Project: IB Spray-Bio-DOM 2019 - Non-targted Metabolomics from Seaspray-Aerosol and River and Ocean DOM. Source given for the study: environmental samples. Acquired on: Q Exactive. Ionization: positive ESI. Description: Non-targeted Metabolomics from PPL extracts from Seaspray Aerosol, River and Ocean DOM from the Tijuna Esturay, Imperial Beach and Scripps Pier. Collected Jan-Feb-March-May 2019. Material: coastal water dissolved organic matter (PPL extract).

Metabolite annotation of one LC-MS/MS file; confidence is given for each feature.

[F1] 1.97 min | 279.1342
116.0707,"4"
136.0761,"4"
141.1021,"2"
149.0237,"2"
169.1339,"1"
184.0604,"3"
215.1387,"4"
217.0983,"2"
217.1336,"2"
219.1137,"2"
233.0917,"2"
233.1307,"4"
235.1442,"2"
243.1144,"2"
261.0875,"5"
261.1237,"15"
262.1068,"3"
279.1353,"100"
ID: The ion is C14H19N2O4+.
Peaks:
  116.0707: C5H10NO2+
  136.0761: C8H10NO+
  141.1021: C7H13N2O+
  149.0237: C8H5O3+
  184.0604: C8H10NO4+
  217.0983: C12H13N2O2+
  217.1336: C13H17N2O+
  219.1137: C12H15N2O2+
  233.0917: C12H13N2O3+
  235.1442: C13H19N2O2+
  261.1237: C14H17N2O3+
  262.1068: C14H16NO4+
  279.1353: C14H19N2O4+ precursor

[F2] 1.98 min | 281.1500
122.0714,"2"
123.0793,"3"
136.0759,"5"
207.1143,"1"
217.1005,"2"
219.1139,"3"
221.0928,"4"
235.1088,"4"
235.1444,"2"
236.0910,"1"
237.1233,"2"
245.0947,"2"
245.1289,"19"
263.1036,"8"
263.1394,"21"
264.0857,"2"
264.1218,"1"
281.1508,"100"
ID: The ion is C14H21N2O4+.
Peaks:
  136.0759: C8H10NO+
  219.1139: C12H15N2O2+
  221.0928: C11H13N2O3+
  235.1088: C12H15N2O3+
  235.1444: C13H19N2O2+
  236.0910: C12H14NO4+
  237.1233: C12H17N2O3+
  245.1289: C14H17N2O2+
  263.1394: C14H19N2O3+
  281.1508: C14H21N2O4+ precursor

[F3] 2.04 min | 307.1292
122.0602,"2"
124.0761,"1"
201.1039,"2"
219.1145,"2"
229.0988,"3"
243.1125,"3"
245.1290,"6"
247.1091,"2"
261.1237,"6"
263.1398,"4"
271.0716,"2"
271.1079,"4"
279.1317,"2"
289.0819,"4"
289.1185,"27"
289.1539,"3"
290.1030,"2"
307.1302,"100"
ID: The ion is C15H19N2O5+.
Peaks:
  122.0602: C7H8NO+
  124.0761: C7H10NO+
  243.1125: C14H15N2O2+
  245.1290: C14H17N2O2+
  261.1237: C14H17N2O3+
  263.1398: C14H19N2O3+
  271.1079: C15H15N2O3+
  289.1185: C15H17N2O4+
  290.1030: C15H16NO5+
  307.1302: C15H19N2O5+ precursor

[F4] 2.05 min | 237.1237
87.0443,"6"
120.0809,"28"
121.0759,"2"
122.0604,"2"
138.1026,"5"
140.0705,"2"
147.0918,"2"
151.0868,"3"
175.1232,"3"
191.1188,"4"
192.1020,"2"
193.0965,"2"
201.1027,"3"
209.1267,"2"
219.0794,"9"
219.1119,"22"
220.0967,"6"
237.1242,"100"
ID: The ion is C12H17N2O3+.
Peaks:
  87.0443: C4H7O2+
  120.0809: C8H10N+
  121.0759: C7H9N2+
  122.0604: C7H8NO+
  140.0705: C7H10NO2+
  147.0918: C9H11N2+
  151.0868: C8H11N2O+
  175.1232: C11H15N2+
  191.1188: C11H15N2O+
  192.1020: C11H14NO2+
  193.0965: C10H13N2O2+
  201.1027: C12H13N2O+
  220.0967: C12H14NO3+
  237.1242: C12H17N2O3+ precursor

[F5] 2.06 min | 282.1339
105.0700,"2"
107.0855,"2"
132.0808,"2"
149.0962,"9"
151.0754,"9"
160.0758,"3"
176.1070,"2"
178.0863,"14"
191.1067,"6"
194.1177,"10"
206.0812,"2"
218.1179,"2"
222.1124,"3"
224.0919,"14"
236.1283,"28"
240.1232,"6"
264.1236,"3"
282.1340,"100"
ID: Ion C14H20NO5+, likely [M+H]+ of C14H19NO5; structure open.
Peaks:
  105.0700: C8H9+
  107.0855: C8H11+
  132.0808: C9H10N+
  149.0962: C10H13O+
  151.0754: C9H11O2+
  160.0758: C10H10NO+
  176.1070: C11H14NO+
  178.0863: C10H12NO2+
  191.1067: C12H15O2+
  194.1177: C11H16NO2+
  206.0812: C11H12NO3+
  218.1179: C13H16NO2+
  222.1124: C12H16NO3+
  224.0919: C11H14NO4+
  236.1283: C13H18NO3+
  240.1232: C12H18NO4+
  264.1236: C14H18NO4+
  282.1340: C14H20NO5+ precursor
Candidates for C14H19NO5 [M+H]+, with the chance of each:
  CC(=O)C=CC=C(C)C1CNC(C(=O)O)C1CC(=O)O (in silico), p=22%
  something else, p=78%

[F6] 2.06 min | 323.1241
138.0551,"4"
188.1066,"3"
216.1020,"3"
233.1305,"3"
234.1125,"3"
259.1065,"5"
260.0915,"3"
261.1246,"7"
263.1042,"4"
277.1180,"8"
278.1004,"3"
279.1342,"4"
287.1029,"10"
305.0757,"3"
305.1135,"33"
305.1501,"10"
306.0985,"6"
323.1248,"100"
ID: The ion is C15H19N2O6+.
Peaks:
  138.0551: C7H8NO2+
  188.1066: C12H14NO+
  216.1020: C13H14NO2+
  234.1125: C13H16NO3+
  260.0915: C14H14NO4+
  277.1180: C14H17N2O4+
  279.1342: C14H19N2O4+
  287.1029: C15H15N2O4+
  305.1135: C15H17N2O5+
  323.1248: C15H19N2O6+ precursor

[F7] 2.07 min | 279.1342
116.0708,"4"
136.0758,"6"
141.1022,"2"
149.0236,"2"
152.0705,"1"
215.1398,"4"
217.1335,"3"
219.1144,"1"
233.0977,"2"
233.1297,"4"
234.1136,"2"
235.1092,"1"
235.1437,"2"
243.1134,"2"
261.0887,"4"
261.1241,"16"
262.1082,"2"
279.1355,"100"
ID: The ion is C14H19N2O4+.
Peaks:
  116.0708: C5H10NO2+
  136.0758: C8H10NO+
  141.1022: C7H13N2O+
  149.0236: C8H5O3+
  152.0705: C8H10NO2+
  217.1335: C13H17N2O+
  234.1136: C13H16NO3+
  235.1437: C13H19N2O2+
  243.1134: C14H15N2O2+
  261.1241: C14H17N2O3+
  262.1082: C14H16NO4+
  279.1355: C14H19N2O4+ precursor

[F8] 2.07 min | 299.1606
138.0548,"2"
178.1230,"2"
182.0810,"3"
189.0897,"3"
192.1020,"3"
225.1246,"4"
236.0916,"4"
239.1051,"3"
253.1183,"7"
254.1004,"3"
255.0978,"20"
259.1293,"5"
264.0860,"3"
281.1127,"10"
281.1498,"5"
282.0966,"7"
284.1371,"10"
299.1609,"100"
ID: The ion is C14H23N2O5+.
Peaks:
  138.0548: C7H8NO2+
  178.1230: C11H16NO+
  182.0810: C9H12NO3+
  192.1020: C11H14NO2+
  236.0916: C12H14NO4+
  253.1183: C12H17N2O4+
  255.0978: C11H15N2O5+
  259.1293: C11H19N2O5+
  281.1498: C14H21N2O4+
  284.1371: C13H20N2O5+•
  299.1609: C14H23N2O5+ precursor

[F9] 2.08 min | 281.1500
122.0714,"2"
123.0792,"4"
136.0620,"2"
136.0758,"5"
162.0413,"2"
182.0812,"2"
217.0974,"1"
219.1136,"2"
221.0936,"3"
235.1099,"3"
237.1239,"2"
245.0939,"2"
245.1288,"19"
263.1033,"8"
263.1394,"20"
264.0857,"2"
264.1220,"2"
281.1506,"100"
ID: The ion is C14H21N2O4+.
Peaks:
  136.0758: C8H10NO+
  182.0812: C9H12NO3+
  217.0974: C12H13N2O2+
  219.1136: C12H15N2O2+
  237.1239: C12H17N2O3+
  245.1288: C14H17N2O2+
  263.1394: C14H19N2O3+
  281.1506: C14H21N2O4+ precursor

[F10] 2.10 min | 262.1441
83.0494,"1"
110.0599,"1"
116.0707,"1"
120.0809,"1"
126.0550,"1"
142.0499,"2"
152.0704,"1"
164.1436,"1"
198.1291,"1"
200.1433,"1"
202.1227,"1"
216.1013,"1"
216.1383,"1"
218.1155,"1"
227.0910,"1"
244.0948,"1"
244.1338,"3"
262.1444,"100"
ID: The ion is C15H20NO3+.
Peaks:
  83.0494: C5H7O+
  110.0599: C6H8NO+
  116.0707: C5H10NO2+
  120.0809: C8H10N+
  126.0550: C6H8NO2+
  142.0499: C6H8NO3+
  152.0704: C8H10NO2+
  164.1436: C11H18N+
  200.1433: C14H18N+
  202.1227: C13H16NO+
  216.1013: C13H14NO2+
  216.1383: C14H18NO+
  244.1338: C15H18NO2+
  262.1444: C15H20NO3+ precursor

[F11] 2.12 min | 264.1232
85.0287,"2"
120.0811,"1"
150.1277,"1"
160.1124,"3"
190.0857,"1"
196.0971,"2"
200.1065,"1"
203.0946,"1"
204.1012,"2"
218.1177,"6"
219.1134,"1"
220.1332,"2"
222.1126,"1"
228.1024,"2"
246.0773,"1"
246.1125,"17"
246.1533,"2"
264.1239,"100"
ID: The ion is C14H18NO4+.
Peaks:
  85.0287: C4H5O2+
  120.0811: C8H10N+
  150.1277: C10H16N+
  160.1124: C11H14N+
  190.0857: C11H12NO2+
  196.0971: C10H14NO3+
  200.1065: C13H14NO+
  204.1012: C12H14NO2+
  218.1177: C13H16NO2+
  220.1332: C13H18NO2+
  222.1126: C12H16NO3+
  228.1024: C14H14NO2+
  246.1125: C14H16NO3+
  264.1239: C14H18NO4+ precursor

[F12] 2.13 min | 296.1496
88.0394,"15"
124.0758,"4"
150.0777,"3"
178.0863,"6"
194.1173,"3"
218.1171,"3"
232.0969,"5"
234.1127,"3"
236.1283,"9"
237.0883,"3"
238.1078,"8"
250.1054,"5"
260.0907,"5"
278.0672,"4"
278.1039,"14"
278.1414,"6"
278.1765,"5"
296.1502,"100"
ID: The ion is C15H22NO5+.
Peaks:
  88.0394: C3H6NO2+
  124.0758: C7H10NO+
  178.0863: C10H12NO2+
  194.1173: C11H16NO2+
  218.1171: C13H16NO2+
  232.0969: C13H14NO3+
  234.1127: C13H16NO3+
  236.1283: C13H18NO3+
  238.1078: C12H16NO4+
  296.1502: C15H22NO5+ precursor

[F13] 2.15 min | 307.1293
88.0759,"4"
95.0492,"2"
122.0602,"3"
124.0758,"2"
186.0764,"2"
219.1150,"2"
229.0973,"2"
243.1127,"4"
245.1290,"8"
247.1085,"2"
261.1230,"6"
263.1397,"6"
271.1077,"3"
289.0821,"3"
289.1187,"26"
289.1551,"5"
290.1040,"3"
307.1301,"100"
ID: The ion is C15H19N2O5+.
Peaks:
  88.0759: C4H10NO+
  95.0492: C6H7O+
  122.0602: C7H8NO+
  124.0758: C7H10NO+
  186.0764: C8H12NO4+
  229.0973: C13H13N2O2+
  243.1127: C14H15N2O2+
  245.1290: C14H17N2O2+
  247.1085: C13H15N2O3+
  261.1230: C14H17N2O3+
  263.1397: C14H19N2O3+
  271.1077: C15H15N2O3+
  289.1187: C15H17N2O4+
  307.1301: C15H19N2O5+ precursor

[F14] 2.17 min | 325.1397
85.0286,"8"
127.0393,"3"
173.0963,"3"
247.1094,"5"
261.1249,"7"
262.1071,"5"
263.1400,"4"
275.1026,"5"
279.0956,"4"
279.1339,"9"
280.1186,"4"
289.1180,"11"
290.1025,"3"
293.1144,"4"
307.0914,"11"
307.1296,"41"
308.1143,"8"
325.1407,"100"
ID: Ion C15H21N2O6+, likely [M+H]+ of C15H20N2O6; structure open.
Peaks:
  85.0286: C4H5O2+
  127.0393: C6H7O3+
  173.0963: C12H13O+
  262.1071: C14H16NO4+
  263.1400: C14H19N2O3+
  275.1026: C14H15N2O4+
  279.1339: C14H19N2O4+
  280.1186: C14H18NO5+
  289.1180: C15H17N2O4+
  290.1025: C15H16NO5+
  293.1144: C14H17N2O5+
  307.1296: C15H19N2O5+
  325.1407: C15H21N2O6+ precursor

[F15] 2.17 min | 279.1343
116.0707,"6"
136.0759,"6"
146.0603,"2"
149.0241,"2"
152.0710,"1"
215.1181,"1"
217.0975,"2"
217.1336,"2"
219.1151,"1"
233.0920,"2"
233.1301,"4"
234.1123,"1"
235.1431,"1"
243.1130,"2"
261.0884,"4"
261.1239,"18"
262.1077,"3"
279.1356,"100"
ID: The ion is C14H19N2O4+.
Peaks:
  116.0707: C5H10NO2+
  136.0759: C8H10NO+
  146.0603: C9H8NO+
  149.0241: C8H5O3+
  152.0710: C8H10NO2+
  215.1181: C13H15N2O+
  217.0975: C12H13N2O2+
  217.1336: C13H17N2O+
  233.0920: C12H13N2O3+
  234.1123: C13H16NO3+
  243.1130: C14H15N2O2+
  261.1239: C14H17N2O3+
  262.1077: C14H16NO4+
  279.1356: C14H19N2O4+ precursor

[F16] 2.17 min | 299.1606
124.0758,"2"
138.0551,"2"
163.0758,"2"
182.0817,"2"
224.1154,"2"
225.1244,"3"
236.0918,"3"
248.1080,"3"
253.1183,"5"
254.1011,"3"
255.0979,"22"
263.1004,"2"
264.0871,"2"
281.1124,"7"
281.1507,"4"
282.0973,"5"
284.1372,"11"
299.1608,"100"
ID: Ion C14H23N2O5+, likely [M+H]+ of C14H22N2O5; structure open.
Peaks:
  124.0758: C7H10NO+
  138.0551: C7H8NO2+
  163.0758: C10H11O2+
  182.0817: C9H12NO3+
  224.1154: C11H16N2O3+•
  225.1244: C11H17N2O3+
  236.0918: C12H14NO4+
  253.1183: C12H17N2O4+
  255.0979: C11H15N2O5+
  281.1507: C14H21N2O4+
  284.1372: C13H20N2O5+•
  299.1608: C14H23N2O5+ precursor

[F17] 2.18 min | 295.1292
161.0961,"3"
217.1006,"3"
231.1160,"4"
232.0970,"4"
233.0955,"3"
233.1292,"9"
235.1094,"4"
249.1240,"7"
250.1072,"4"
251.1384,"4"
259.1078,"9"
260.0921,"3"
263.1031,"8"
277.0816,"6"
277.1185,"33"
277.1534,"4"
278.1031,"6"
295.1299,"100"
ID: The ion is C14H19N2O5+.
Peaks:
  161.0961: C11H13O+
  232.0970: C13H14NO3+
  233.1292: C13H17N2O2+
  249.1240: C13H17N2O3+
  250.1072: C13H16NO4+
  251.1384: C13H19N2O3+
  259.1078: C14H15N2O3+
  260.0921: C14H14NO4+
  263.1031: C13H15N2O4+
  277.1185: C14H17N2O4+
  278.1031: C14H16NO5+
  295.1299: C14H19N2O5+ precursor

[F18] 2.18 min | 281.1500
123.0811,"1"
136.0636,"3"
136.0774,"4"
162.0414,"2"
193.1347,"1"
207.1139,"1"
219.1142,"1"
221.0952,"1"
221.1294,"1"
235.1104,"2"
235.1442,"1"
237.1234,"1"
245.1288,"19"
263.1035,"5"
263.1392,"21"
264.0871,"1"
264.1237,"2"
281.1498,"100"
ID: The ion is C14H21N2O4+.
Peaks:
  123.0811: C8H11O+
  136.0636: C7H8N2O+•
  207.1139: C11H15N2O2+
  221.1294: C12H17N2O2+
  235.1442: C13H19N2O2+
  237.1234: C12H17N2O3+
  245.1288: C14H17N2O2+
  263.1392: C14H19N2O3+
  264.1237: C14H18NO4+
  281.1498: C14H21N2O4+ precursor
Candidates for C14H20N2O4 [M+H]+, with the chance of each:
  NCCCC(NC(Cc1ccccc1)C(=O)O)C(=O)O, p=15%
  2,5-bis(propylamino)terephthalic acid, CCCNc1cc(C(=O)O)c(NCCC)cc1C(=O)O, p=9%
  something else, p=76%

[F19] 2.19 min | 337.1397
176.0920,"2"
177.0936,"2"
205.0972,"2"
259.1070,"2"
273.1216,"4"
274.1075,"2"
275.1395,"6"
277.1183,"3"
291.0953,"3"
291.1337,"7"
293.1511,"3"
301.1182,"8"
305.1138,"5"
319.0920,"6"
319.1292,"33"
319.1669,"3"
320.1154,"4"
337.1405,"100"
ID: Ion C16H21N2O6+, likely [M+H]+ of C16H20N2O6; structure open.
Peaks:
  176.0920: C7H14NO4+
  205.0972: C11H13N2O2+
  259.1070: C14H15N2O3+
  273.1216: C12H19NO6+•
  274.1075: C15H16NO4+
  275.1395: C15H19N2O3+
  277.1183: C14H17N2O4+
  291.1337: C15H19N2O4+
  301.1182: C16H17N2O4+
  305.1138: C15H17N2O5+
  319.1292: C16H19N2O5+
  337.1405: C16H21N2O6+ precursor

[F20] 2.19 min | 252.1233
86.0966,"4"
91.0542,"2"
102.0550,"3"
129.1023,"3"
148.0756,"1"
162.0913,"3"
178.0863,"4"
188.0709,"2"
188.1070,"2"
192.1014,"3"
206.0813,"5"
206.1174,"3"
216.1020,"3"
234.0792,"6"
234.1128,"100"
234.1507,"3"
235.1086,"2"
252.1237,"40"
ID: Ion C13H18NO4+, likely [M+H]+ of C13H17NO4; structure open.
Peaks:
  206.0813: C11H12NO3+
  234.1128: C13H16NO3+
  252.1237: C13H18NO4+ precursor

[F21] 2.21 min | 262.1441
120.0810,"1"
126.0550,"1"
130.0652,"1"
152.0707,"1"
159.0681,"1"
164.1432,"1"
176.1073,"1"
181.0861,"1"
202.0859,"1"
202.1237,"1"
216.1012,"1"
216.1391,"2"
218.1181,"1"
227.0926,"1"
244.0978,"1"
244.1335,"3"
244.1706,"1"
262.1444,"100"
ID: The ion is C15H20NO3+.
Peaks:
  120.0810: C8H10N+
  126.0550: C6H8NO2+
  130.0652: C9H8N+
  152.0707: C8H10NO2+
  159.0681: C10H9NO+•
  164.1432: C11H18N+
  176.1073: C11H14NO+
  181.0861: C10H13O3+
  202.0859: C12H12NO2+
  202.1237: C13H16NO+
  216.1012: C13H14NO2+
  216.1391: C14H18NO+
  218.1181: C13H16NO2+
  244.1335: C15H18NO2+
  262.1444: C15H20NO3+ precursor

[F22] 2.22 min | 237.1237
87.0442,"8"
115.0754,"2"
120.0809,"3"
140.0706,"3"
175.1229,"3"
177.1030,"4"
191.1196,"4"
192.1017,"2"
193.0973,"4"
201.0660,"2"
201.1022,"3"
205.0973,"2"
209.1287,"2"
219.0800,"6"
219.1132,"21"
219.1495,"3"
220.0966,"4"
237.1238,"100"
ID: The ion is C12H17N2O3+.
Peaks:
  87.0442: C4H7O2+
  115.0754: C6H11O2+
  120.0809: C8H10N+
  140.0706: C7H10NO2+
  175.1229: C11H15N2+
  177.1030: C10H13N2O+
  192.1017: C11H14NO2+
  193.0973: C10H13N2O2+
  201.1022: C12H13N2O+
  205.0973: C11H13N2O2+
  209.1287: C11H17N2O2+
  219.1132: C12H15N2O2+
  220.0966: C12H14NO3+
  237.1238: C12H17N2O3+ precursor

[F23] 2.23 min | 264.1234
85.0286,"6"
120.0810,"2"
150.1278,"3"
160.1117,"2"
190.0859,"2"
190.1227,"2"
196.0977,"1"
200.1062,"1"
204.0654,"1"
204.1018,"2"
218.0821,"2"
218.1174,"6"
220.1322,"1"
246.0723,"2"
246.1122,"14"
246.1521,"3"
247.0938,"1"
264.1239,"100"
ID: The ion is C14H18NO4+.
Peaks:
  85.0286: C4H5O2+
  120.0810: C8H10N+
  150.1278: C10H16N+
  160.1117: C11H14N+
  190.0859: C11H12NO2+
  190.1227: C12H16NO+
  196.0977: C10H14NO3+
  200.1062: C13H14NO+
  204.0654: C11H10NO3+
  204.1018: C12H14NO2+
  218.0821: C12H12NO3+
  218.1174: C13H16NO2+
  246.1122: C14H16NO3+
  264.1239: C14H18NO4+ precursor

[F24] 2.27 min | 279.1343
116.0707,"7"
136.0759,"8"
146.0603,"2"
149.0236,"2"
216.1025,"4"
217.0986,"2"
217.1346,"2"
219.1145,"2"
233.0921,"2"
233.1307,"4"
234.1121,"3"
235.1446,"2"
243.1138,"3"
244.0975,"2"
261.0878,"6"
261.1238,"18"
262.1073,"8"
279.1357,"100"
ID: The ion is C14H19N2O4+.
Peaks:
  116.0707: C5H10NO2+
  136.0759: C8H10NO+
  146.0603: C9H8NO+
  149.0236: C8H5O3+
  216.1025: C13H14NO2+
  217.1346: C13H17N2O+
  233.0921: C12H13N2O3+
  234.1121: C13H16NO3+
  235.1446: C13H19N2O2+
  243.1138: C14H15N2O2+
  244.0975: C14H14NO3+
  261.1238: C14H17N2O3+
  262.1073: C14H16NO4+
  279.1357: C14H19N2O4+ precursor

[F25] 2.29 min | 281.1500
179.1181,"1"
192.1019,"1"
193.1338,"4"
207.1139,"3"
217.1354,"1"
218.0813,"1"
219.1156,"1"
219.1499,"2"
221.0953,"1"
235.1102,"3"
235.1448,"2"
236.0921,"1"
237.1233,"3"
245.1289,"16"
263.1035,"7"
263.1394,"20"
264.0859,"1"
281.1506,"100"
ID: The ion is C14H21N2O4+.
Peaks:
  179.1181: C10H15N2O+
  192.1019: C11H14NO2+
  193.1338: C11H17N2O+
  207.1139: C11H15N2O2+
  218.0813: C12H12NO3+
  219.1499: C13H19N2O+
  235.1448: C13H19N2O2+
  236.0921: C12H14NO4+
  237.1233: C12H17N2O3+
  245.1289: C14H17N2O2+
  263.1394: C14H19N2O3+
  281.1506: C14H21N2O4+ precursor

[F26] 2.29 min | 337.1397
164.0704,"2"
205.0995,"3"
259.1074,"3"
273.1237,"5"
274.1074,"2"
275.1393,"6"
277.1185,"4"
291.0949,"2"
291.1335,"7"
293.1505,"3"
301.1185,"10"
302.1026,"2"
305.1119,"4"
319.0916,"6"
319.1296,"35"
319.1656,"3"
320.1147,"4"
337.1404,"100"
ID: Best ion formula, uncertain: C16H21N2O6+.
Peaks:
  164.0704: C9H10NO2+
  259.1074: C14H15N2O3+
  273.1237: C15H17N2O3+
  274.1074: C15H16NO4+
  275.1393: C15H19N2O3+
  277.1185: C14H17N2O4+
  291.1335: C15H19N2O4+
  293.1505: C15H21N2O4+
  301.1185: C16H17N2O4+
  302.1026: C16H16NO5+
  319.1296: C16H19N2O5+
  337.1404: C16H21N2O6+ precursor

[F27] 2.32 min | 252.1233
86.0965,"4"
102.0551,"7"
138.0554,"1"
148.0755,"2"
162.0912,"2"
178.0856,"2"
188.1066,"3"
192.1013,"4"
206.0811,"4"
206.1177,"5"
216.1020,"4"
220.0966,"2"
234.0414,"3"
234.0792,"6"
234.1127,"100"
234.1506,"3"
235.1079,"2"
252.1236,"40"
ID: The ion is C13H18NO4+.
Peaks:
  102.0551: C4H8NO2+
  192.1013: C11H14NO2+
  206.0811: C11H12NO3+
  206.1177: C12H16NO2+
  234.1127: C13H16NO3+
  252.1236: C13H18NO4+ precursor

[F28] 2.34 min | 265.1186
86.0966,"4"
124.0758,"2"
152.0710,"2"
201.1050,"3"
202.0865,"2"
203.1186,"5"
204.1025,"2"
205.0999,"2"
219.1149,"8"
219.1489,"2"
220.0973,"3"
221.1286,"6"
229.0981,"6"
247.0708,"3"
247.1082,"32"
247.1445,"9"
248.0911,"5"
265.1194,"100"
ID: The ion is C13H17N2O4+.
Peaks:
  86.0966: C5H12N+
  124.0758: C7H10NO+
  152.0710: C8H10NO2+
  202.0865: C12H12NO2+
  203.1186: C12H15N2O+
  204.1025: C12H14NO2+
  220.0973: C12H14NO3+
  221.1286: C12H17N2O2+
  229.0981: C13H13N2O2+
  247.1082: C13H15N2O3+
  248.0911: C13H14NO4+
  265.1194: C13H17N2O4+ precursor

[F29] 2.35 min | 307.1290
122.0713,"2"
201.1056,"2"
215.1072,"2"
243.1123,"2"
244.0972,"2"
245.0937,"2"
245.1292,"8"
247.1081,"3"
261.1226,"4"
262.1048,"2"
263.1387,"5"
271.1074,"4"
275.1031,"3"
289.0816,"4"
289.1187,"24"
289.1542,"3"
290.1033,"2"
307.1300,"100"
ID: The ion is C15H19N2O5+.
Peaks:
  215.1072: C14H15O2+
  243.1123: C14H15N2O2+
  244.0972: C14H14NO3+
  245.1292: C14H17N2O2+
  247.1081: C13H15N2O3+
  261.1226: C14H17N2O3+
  263.1387: C14H19N2O3+
  271.1074: C15H15N2O3+
  275.1031: C14H15N2O4+
  289.1187: C15H17N2O4+
  290.1033: C15H16NO5+
  307.1300: C15H19N2O5+ precursor
